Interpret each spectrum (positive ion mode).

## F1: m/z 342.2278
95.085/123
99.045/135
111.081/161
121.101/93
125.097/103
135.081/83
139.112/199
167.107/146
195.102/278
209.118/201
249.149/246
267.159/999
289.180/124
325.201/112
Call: Ion formula C18H32NO5+; adduct and structure open. Retention 244 s.
Annotated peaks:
  95.085: C7H11+
  99.045: C5H7O2+
  111.081: C7H11O+
  121.101: C9H13+
  125.097: C8H13O+
  135.081: C9H11O+
  139.112: C9H15O+
  167.107: C10H15O2+ (C8H17NO3 lost)
  195.102: C11H15O3+ (C7H17NO2 lost)
  209.118: C12H17O3+ (C6H15NO2 lost)
  249.149: C15H21O3+ (C3H11NO2 lost)
  267.159: C15H23O4+ (C3H9NO lost)
  289.180: C18H25O3+ (2 H2O + NH3 lost)
  325.201: C18H29O5+ (NH3 lost)

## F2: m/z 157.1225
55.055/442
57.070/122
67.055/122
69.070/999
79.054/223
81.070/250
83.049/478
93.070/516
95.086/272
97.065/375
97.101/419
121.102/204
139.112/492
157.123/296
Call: Likely formula C9H16O2 ([M+H]+, ion C9H17O2+). Retention 246 s.
Candidates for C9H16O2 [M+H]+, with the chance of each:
  Hept-trans-2-en-1-yl acetate, CCCCC=CCOC(C)=O (0.07)
  hex-2-en-1-yl propanoate, CCCC=CCOC(=O)CC (0.06)
  Delta-nonalactone, CCCCC1CCCC(=O)O1 (0.04)
  Allyl hexanoate, C=CCOC(=O)CCCCC (0.03)
  none of these (0.80)
Annotated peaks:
  55.055: C4H7+ (C5H10O2 lost)
  57.070: C4H9+ (C5H8O2 lost)
  67.055: C5H7+ (C4H10O2 lost)
  69.070: C5H9+ (C4H8O2 lost)
  79.054: C6H7+ (C3H10O2 lost)
  81.070: C6H9+ (C3H8O2 lost)
  83.049: C5H7O+ (C4H10O lost)
  93.070: C7H9+ (C2H8O2 lost)
  95.086: C7H11+ (C2H6O2 lost)
  97.065: C6H9O+ (C3H8O lost)
  97.101: C7H13+ (C2H4O2 lost)
  121.102: C9H13+ (2 H2O lost)
  139.112: C9H15O+ (H2O lost)
  157.123: precursor

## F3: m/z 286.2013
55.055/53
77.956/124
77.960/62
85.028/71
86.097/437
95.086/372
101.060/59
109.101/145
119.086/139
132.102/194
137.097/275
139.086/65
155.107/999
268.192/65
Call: Ion formula C15H28NO4+; adduct and structure open. Retention 247 s.
Annotated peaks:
  55.055: C4H7+
  85.028: C4H5O2+
  86.097: C5H12N+
  95.086: C7H11+ (C8H17NO4 lost)
  101.060: C5H9O2+ (C10H19NO2 lost)
  109.101: C8H13+ (C7H15NO4 lost)
  119.086: C9H11+ (C6H17NO4 lost)
  132.102: C6H14NO2+ (C9H14O2 lost)
  137.097: C9H13O+ (C6H15NO3 lost)
  155.107: C9H15O2+ (C6H13NO2 lost)

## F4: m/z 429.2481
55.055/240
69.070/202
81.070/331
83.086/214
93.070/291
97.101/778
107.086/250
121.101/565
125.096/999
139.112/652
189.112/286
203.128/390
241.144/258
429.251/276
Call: Ion formula C22H37O8+; adduct and structure open. Retention 249 s.
Annotated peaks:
  55.055: C4H7+
  69.070: C5H9+
  81.070: C6H9+
  83.086: C6H11+
  93.070: C7H9+
  97.101: C7H13+
  107.086: C8H11+
  121.101: C9H13+
  125.096: C8H13O+
  139.112: C9H15O+
  189.112: C9H17O4+
  203.128: C10H19O4+
  241.144: C13H21O4+ (C9H16O4 lost)
  429.251: precursor

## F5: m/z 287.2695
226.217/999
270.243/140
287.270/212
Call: Likely formula C16H34N2O2 ([M+H]+, ion C16H35N2O2+). Retention 250 s.
Candidates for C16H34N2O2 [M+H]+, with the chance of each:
  N-[2-(2-hydroxyethylamino)ethyl]dodecanamide, CCCCCCCCCCCC(=O)NCCNCCO (0.46)
  none of these (0.54)
Annotated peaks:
  226.217: C14H28NO+ (C2H7NO lost)
  270.243: C16H32NO2+ (NH3 lost)
  287.270: precursor

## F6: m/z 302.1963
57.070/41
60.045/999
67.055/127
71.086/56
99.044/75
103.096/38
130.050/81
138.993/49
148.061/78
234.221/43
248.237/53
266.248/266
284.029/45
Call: Likely formula C15H27NO5 ([M+H]+, ion C15H28NO5+). Retention 250 s.
Candidates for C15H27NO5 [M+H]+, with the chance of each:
  Glu-C10:0, CCCCCCCCCC(=O)NC(CCC(=O)O)C(=O)O (0.19)
  CCCCCCCCCC(=O)CC(=O)NC(CO)C(=O)O (in silico) (0.08)
  none of these (0.73)
Annotated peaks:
  57.070: C4H9+
  60.045: C2H6NO+
  67.055: C5H7+
  71.086: C5H11+
  99.044: C5H7O2+
  130.050: C5H8NO3+ (C10H20O2 lost)
  148.061: C5H10NO4+ (C10H18O lost)

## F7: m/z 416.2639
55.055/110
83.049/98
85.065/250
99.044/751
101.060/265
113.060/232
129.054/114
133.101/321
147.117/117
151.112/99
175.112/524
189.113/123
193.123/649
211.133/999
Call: Likely formula C21H34O7 ([M+NH4]+, ion C21H38NO7+). Retention 253 s.
Annotated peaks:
  55.055: C4H7+
  83.049: C5H7O+
  85.065: C5H9O+
  99.044: C5H7O2+
  101.060: C5H9O2+
  113.060: C6H9O2+
  129.054: C6H9O3+
  133.101: C10H13+
  147.117: C11H15+
  151.112: C10H15O+
  175.112: C12H15O+
  189.113: C9H17O4+
  193.123: C12H17O2+
  211.133: C12H19O3+

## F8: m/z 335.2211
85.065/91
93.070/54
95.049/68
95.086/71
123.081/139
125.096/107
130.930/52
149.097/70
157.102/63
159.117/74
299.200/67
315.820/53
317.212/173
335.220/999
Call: Ion formula C20H31O4+; adduct and structure open. Retention 255 s.
Annotated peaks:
  85.065: C5H9O+
  93.070: C7H9+
  95.049: C6H7O+
  95.086: C7H11+
  123.081: C8H11O+
  125.096: C8H13O+
  149.097: C10H13O+ (C10H18O3 lost)
  157.102: C12H13+ (C8H18O4 lost)
  159.117: C12H15+ (C8H16O4 lost)
  299.200: C20H27O2+ (2 H2O lost)
  317.212: C20H29O3+ (H2O lost)
  335.220: precursor

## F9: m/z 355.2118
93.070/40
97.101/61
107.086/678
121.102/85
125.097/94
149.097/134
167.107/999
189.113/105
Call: Likely formula C19H30O6 ([M+H]+, ion C19H31O6+). Retention 258 s.
Annotated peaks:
  97.101: C7H13+
  107.086: C8H11+
  121.102: C9H13+
  125.097: C8H13O+
  149.097: C10H13O+
  167.107: C10H15O2+ (C9H16O4 lost)
  189.113: C9H17O4+ (C10H14O2 lost)

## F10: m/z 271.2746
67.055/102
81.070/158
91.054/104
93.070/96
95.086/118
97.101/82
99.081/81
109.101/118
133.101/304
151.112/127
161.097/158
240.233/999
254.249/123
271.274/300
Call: Likely formula C16H34N2O ([M+H]+, ion C16H35N2O+). Retention 259 s.
Candidates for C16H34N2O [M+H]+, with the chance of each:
  N-[3-(methylamino)propyl]dodecanamide, CCCCCCCCCCCC(=O)NCCCNC (0.49)
  none of these (0.51)
Annotated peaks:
  67.055: C5H7+
  81.070: C6H9+ (C10H26N2O lost)
  91.054: C7H7+ (C9H28N2O lost)
  93.070: C7H9+ (C9H26N2O lost)
  95.086: C7H11+ (C9H24N2O lost)
  97.101: C7H13+ (C9H22N2O lost)
  99.081: C6H11O+ (C10H24N2 lost)
  109.101: C8H13+ (C8H22N2O lost)
  133.101: C10H13+ (C6H22N2O lost)
  240.233: C15H30NO+ (CH5N lost)
  254.249: C16H32NO+ (NH3 lost)
  271.274: precursor

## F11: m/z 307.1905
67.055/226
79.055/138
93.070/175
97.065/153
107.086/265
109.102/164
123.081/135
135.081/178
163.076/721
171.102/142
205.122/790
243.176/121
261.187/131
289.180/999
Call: Ion formula C18H27O4+; adduct and structure open. Retention 260 s.
Annotated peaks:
  67.055: C5H7+
  79.055: C6H7+
  93.070: C7H9+
  97.065: C6H9O+
  107.086: C8H11+
  109.102: C8H13+ (C10H14O4 lost)
  123.081: C8H11O+ (C10H16O3 lost)
  135.081: C9H11O+ (C9H16O3 lost)
  163.076: C10H11O2+ (C8H16O2 lost)
  171.102: C9H15O3+ (C9H12O lost)
  205.122: C13H17O2+ (C5H10O2 lost)
  243.176: C17H23O+ (CH2O2 + H2O lost)
  289.180: C18H25O3+ (H2O lost)

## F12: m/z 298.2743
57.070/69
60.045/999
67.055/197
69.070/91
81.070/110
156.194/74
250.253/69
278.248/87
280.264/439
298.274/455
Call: Ion formula C18H36NO2+; adduct and structure open. Retention 266 s.
Annotated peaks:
  57.070: C4H9+
  60.045: C2H6NO+
  67.055: C5H7+
  69.070: C5H9+
  81.070: C6H9+
  250.253: C17H32N+ (CH4O2 lost)
  280.264: C18H34NO+ (H2O lost)
  298.274: precursor

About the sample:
Source: Homo sapiens
Instrument: Q Exactive
Material: skin swab
Study: Pharm vs Control Skin study
